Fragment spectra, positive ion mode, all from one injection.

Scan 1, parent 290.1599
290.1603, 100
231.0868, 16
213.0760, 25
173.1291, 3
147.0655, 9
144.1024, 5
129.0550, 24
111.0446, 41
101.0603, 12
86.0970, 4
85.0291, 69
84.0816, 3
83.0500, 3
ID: CAR 6:1;O2, C13H23NO6, [M+H]+; acylcarnitine by its class-specific fragments. The places of the oxygens and of any double bond are not determined. tR 1.5 min.
Peaks: 83.0500: C5H7O+; 84.0816: C5H10N+; 85.0291: C4H5O2+; 86.0970: C5H12N+; 101.0603: C5H9O2+; 111.0446: C6H7O2+; 129.0550: C6H9O3+; 144.1024: C7H14NO2+; 147.0655: C6H11O4+; 213.0760: C10H13O5+; 231.0868: C10H15O6+; 290.1603: C13H24NO6+ (precursor)

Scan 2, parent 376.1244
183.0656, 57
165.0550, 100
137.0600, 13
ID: Composition C15H22NO10+; not identified further. Class: Organooxygen compounds. Estimated probability 1.00. tR 1.5 min.
Peaks: 137.0600: C8H9O2+; 165.0550: C9H9O3+; 183.0656: C9H11O4+

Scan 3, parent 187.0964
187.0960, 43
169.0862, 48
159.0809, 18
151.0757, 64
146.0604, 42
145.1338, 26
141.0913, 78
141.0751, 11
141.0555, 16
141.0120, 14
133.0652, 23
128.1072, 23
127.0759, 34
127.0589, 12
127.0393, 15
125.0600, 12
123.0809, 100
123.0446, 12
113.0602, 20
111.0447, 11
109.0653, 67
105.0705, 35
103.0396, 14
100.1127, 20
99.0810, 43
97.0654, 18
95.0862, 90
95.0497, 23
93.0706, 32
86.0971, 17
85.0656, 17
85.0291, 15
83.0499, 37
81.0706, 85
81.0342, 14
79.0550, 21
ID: Precursor ion composition C9H15O4+; no structure assigned. tR 1.5 min.
Peaks: 79.0550: C6H7+; 81.0342: C5H5O+; 81.0706: C6H9+; 83.0499: C5H7O+; 85.0291: C4H5O2+; 85.0656: C5H9O+; 93.0706: C7H9+; 95.0497: C6H7O+; 95.0862: C7H11+; 97.0654: C6H9O+; 99.0810: C6H11O+; 103.0396: C4H7O3+; 105.0705: C8H9+; 109.0653: C7H9O+; 111.0447: C6H7O2+; 113.0602: C6H9O2+; 123.0446: C7H7O2+; 123.0809: C8H11O+; 125.0600: C7H9O2+; 127.0393: C6H7O3+; 127.0759: C7H11O2+; 133.0652: C9H9O+; 141.0555: C7H9O3+; 141.0913: C8H13O2+; 151.0757: C9H11O2+; 169.0862: C9H13O3+; 187.0960: C9H15O4+ (precursor)

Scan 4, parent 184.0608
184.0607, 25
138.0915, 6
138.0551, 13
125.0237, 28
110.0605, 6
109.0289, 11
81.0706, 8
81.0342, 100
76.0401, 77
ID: Ion C8H10NO4+, likely [M+H]+ of C8H9NO4; structure open. Class: Carboxylic acids and derivatives. Estimated probability 0.95. tR 1.4 min.
Ranked candidates for C8H9NO4 [M+H]+: 2-[[2-(furan-2-yl)acetyl]amino]acetic acid, O=C(O)CNC(=O)Cc1ccco1 (in silico), p=0.15; not listed, p=0.85
Peaks: 76.0401: C2H6NO2+; 81.0342: C5H5O+; 81.0706: C6H9+; 109.0289: C6H5O2+; 110.0605: C6H8NO+; 125.0237: C6H5O3+; 138.0551: C7H8NO2+; 184.0607: C8H10NO4+ (precursor)

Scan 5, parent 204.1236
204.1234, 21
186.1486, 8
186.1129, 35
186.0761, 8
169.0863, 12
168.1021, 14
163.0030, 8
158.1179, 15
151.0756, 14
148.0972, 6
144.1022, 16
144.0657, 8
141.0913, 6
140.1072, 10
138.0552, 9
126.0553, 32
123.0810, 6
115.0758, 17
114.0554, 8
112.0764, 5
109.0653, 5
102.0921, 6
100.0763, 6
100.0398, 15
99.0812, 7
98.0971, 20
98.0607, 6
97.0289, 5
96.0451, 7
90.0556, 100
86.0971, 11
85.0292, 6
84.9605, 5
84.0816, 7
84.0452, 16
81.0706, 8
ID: Composition C9H18NO4+; not identified further. Class: Carboxylic acids and derivatives. Estimated probability 0.99. tR 1.5 min.
Peaks: 81.0706: C6H9+; 84.0452: C4H6NO+; 84.0816: C5H10N+; 85.0292: C4H5O2+; 86.0971: C5H12N+; 90.0556: C3H8NO2+; 96.0451: C5H6NO+; 97.0289: C5H5O2+; 98.0607: C5H8NO+; 98.0971: C6H12N+; 99.0812: C6H11O+; 100.0398: C4H6NO2+; 100.0763: C5H10NO+; 102.0921: C5H12NO+; 109.0653: C7H9O+; 112.0764: C6H10NO+; 114.0554: C5H8NO2+; 115.0758: C6H11O2+; 123.0810: C8H11O+; 126.0553: C6H8NO2+; 138.0552: C7H8NO2+; 140.1072: C8H14NO+; 141.0913: C8H13O2+; 144.0657: C6H10NO3+; 144.1022: C7H14NO2+; 148.0972: C6H14NO3+; 151.0756: C9H11O2+; 158.1179: C8H16NO2+; 168.1021: C9H14NO2+; 169.0863: C9H13O3+; 186.1129: C9H16NO3+; 204.1234: C9H18NO4+ (precursor)

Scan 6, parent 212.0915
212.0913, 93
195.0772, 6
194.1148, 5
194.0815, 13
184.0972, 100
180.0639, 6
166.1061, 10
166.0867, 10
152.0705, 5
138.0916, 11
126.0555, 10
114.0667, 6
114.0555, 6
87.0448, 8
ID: Composition C10H14NO4+; not identified further. Estimated probability 1.00. tR 1.4 min.
Peaks: 87.0448: C4H7O2+; 114.0555: C5H8NO2+; 126.0555: C6H8NO2+; 138.0916: C8H12NO+; 152.0705: C8H10NO2+; 166.0867: C9H12NO2+; 184.0972: C9H14NO3+; 194.0815: C10H12NO3+; 212.0913: C10H14NO4+ (precursor)

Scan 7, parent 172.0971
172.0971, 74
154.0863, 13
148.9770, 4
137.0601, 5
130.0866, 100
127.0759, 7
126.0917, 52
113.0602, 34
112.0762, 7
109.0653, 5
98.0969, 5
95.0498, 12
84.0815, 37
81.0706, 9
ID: Ion C8H14NO3+, likely [M+H]+ of C8H13NO3; structure open. Estimated probability 0.74. tR 1.4 min.
Peaks: 81.0706: C6H9+; 84.0815: C5H10N+; 95.0498: C6H7O+; 98.0969: C6H12N+; 109.0653: C7H9O+; 112.0762: C6H10NO+; 113.0602: C6H9O2+; 126.0917: C7H12NO+; 127.0759: C7H11O2+; 130.0866: C6H12NO2+; 137.0601: C8H9O2+; 154.0863: C8H12NO2+; 172.0971: C8H14NO3+ (precursor)

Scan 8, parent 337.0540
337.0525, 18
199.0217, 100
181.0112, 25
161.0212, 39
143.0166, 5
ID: Ion C13H14NaO9+, likely [M+Na]+ of C13H14O9; structure open. Class: Organooxygen compounds. Estimated probability 0.98. tR 1.5 min.
Ranked candidates for C13H14O9 [M+Na]+: O=C(OC1OC(C(=O)O)C(O)C(O)C1O)c1ccc(O)cc1, p=0.06; O=C(O)c1ccc(OC2OC(C(=O)O)C(O)C(O)C2O)cc1, p=0.04; 1-Salicylate glucuronide, O=C(O)c1ccccc1OC1OC(C(=O)O)C(O)C(O)C1O, p=0.04; O=C(OC1OC(C(=O)O)C(O)C(O)C1O)c1cccc(O)c1, p=0.03; not listed, p=0.83
Peaks: 161.0212: C7H6NaO3+; 181.0112: C6H6NaO5+; 199.0217: C6H8NaO6+; 337.0525: C13H14NaO9+ (precursor)

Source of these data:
Sample origin: Mus musculus
Mass spectrometer: Q Exactive
Preparation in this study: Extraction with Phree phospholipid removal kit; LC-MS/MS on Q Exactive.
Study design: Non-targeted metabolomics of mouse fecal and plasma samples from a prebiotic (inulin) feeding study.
Sample: treatment: inulin prebiotic; extract: Phree phospholipid removal kit
Title: Plasma and Fecal Samples
